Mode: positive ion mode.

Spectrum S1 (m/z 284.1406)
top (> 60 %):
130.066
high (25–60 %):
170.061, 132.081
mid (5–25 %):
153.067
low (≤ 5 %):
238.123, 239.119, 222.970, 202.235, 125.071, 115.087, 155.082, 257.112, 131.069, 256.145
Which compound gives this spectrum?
C16H17N3O2, seen as [M+H]+. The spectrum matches cyclo(L-Trp-L-Pro), O=C1NC(Cc2c[nH]c3ccccc23)C(=O)N2CCCC12 (MSI level 2). Belongs to Organic acids and derivatives / Carboxylic acids and derivatives. tR 491 s.
Peaks:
  239.119 C15H15N2O+ (CH3NO lost)
  170.061 C11H8NO+ (C5H10N2O lost)
  155.082 C7H11N2O2+ from *C1NC(=O)C2CCCN2C1=O
  153.067 C7H9N2O2+ from *C1NC(=O)C2CCCN2C1=O
  132.081 C9H10N+ from *Cc1c[nH]c2ccccc12
  130.066 C9H8N+ indolylmethyl (quinolinium)
  125.071 C6H9N2O+ (C10H9NO lost)
  115.087 C5H11N2O+ (C11H7NO lost)

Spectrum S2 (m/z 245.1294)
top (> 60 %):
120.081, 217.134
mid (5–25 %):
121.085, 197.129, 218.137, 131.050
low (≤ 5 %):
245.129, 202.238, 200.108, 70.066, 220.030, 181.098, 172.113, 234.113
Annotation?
[M+H]+ of C14H16N2O2: cyclo(L-Phe-D-Pro), O=C1NC(Cc2ccccc2)C(=O)N2CCCC12, or an isomer much like it. Likely class: Carboxylic acids and derivatives. tR 513 s.
Peaks:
  245.129 C14H17N2O2+ (precursor)
  217.134 C13H17N2O+ (CO lost)
  131.050 C9H7O+ (C5H10N2O lost)
  120.081 C8H10N+ (C6H7NO2 lost)
Ranked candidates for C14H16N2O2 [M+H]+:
  cyclo(L-Phe-D-Pro), O=C1NC(Cc2ccccc2)C(=O)N2CCCC12, p=0.94
  not listed, p=0.06

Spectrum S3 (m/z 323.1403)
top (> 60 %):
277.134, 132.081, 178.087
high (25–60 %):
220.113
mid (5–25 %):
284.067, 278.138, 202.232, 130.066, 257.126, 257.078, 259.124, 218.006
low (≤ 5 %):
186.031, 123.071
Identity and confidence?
Ion C19H19N2O3+, likely [M+H]+ of C19H18N2O3; structure open. Likely class: Carboxylic acids and derivatives. tR 582 s.
Peaks:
  277.134 C18H17N2O+ (CH2O2 lost)
  259.124 C18H15N2+ (CH2O2 + H2O lost)
  220.113 C16H14N+ (C3H5NO3 lost)
  178.087 C10H12NO2+ (C9H7NO lost)
  132.081 C9H10N+ (C10H9NO3 lost)
  130.066 C9H8N+ (C10H11NO3 lost)

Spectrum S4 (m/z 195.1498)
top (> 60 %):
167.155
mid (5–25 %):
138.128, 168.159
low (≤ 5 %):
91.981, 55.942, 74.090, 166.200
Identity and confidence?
Ion formula C11H19N2O+; adduct and structure open. Likely class: Carboxylic acids and derivatives. tR 590 s.
Peaks:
  167.155 C10H19N2+ (CO lost)
  138.128 C9H16N+ (C2H3NO lost)

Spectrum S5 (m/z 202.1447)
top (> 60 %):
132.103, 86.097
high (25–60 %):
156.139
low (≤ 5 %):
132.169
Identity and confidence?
Ion C10H20NO3+, likely [M+H]+ of C10H19NO3; structure open. Likely class: Carboxylic acids and derivatives. tR 599 s.
Peaks:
  156.139 C9H18NO+ (CH2O2 lost)
  132.103 C6H14NO2+ (C4H6O lost)
  86.097 C5H12N+ (C5H8O3 lost)

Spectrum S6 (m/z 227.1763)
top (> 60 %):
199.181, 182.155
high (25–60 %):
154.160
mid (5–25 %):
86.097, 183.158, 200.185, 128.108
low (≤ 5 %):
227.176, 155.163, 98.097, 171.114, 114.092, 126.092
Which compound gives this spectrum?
Ion C12H23N2O2+, likely [M+H]+ of C12H22N2O2; structure open. Likely class: Carboxylic acids and derivatives. tR 600 s.
Peaks:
  227.176 C12H23N2O2+ (precursor)
  199.181 C11H23N2O+ (CO lost)
  182.155 C11H20NO+ (CH3NO lost)
  154.160 C10H20N+ (C2H3NO2 lost)
  128.108 C7H14NO+ (C5H9NO lost)
  86.097 C5H12N+ (C7H11NO2 lost)
Ranked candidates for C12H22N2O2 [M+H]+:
  Cyclo(L-leucyl-leucyl), CC(C)CC1NC(=O)C(CC(C)C)NC1=O, p=0.28
  Cyclo-(Leu-Ile), CCC(C)C1N=C(O)C(CC(C)C)N=C1O, p=0.14
  cyclo(L-isoleucyl-isoleucyl), CCC(C)C1NC(=O)C(C(C)CC)NC1=O, p=0.07
  not listed, p=0.51

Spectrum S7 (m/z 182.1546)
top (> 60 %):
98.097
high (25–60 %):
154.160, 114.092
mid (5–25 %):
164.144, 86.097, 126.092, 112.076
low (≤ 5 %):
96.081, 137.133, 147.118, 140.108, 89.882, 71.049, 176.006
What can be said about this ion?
Ion formula C11H20NO+; adduct and structure open. tR 607 s.
Peaks:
  164.144 C11H18N+ (H2O lost)
  154.160 C10H20N+ (CO lost)
  126.092 C7H12NO+ (C4H8 lost)
  114.092 C6H12NO+ (C5H8 lost)
  112.076 C6H10NO+ (C5H10 lost)
  98.097 C6H12N+ (C5H8O lost)
  96.081 C6H10N+ (C5H10O lost)
  86.097 C5H12N+ (C6H8O lost)

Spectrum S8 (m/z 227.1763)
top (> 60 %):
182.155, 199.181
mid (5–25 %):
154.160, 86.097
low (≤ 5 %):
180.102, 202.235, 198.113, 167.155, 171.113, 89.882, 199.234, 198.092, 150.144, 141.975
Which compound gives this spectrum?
Ion C12H23N2O2+, likely [M+H]+ of C12H22N2O2; structure open. Likely class: Carboxylic acids and derivatives. tR 627 s.
Peaks:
  199.181 C11H23N2O+ (CO lost)
  182.155 C11H20NO+ (CH3NO lost)
  154.160 C10H20N+ (C2H3NO2 lost)
  86.097 C5H12N+ (C7H11NO2 lost)
Ranked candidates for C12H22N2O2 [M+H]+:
  Cyclo(L-leucyl-leucyl), CC(C)CC1NC(=O)C(CC(C)C)NC1=O, p=0.28
  Cyclo-(Leu-Ile), CCC(C)C1N=C(O)C(CC(C)C)N=C1O, p=0.14
  cyclo(L-isoleucyl-isoleucyl), CCC(C)C1NC(=O)C(C(C)CC)NC1=O, p=0.07
  not listed, p=0.51

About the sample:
Sample origin: Pseudonocardia
Preparation in this study: Bacterial isolates cultured, extracted, and analysed by LC-MS on a Thermo Exactive mass spectrometer with Dionex UltiMate 3000 U-HPLC.
Strain: KRD181
Title: Awakening ancient polar Actinobacteria: diversity, evolution and specialized metabolite potential
Repository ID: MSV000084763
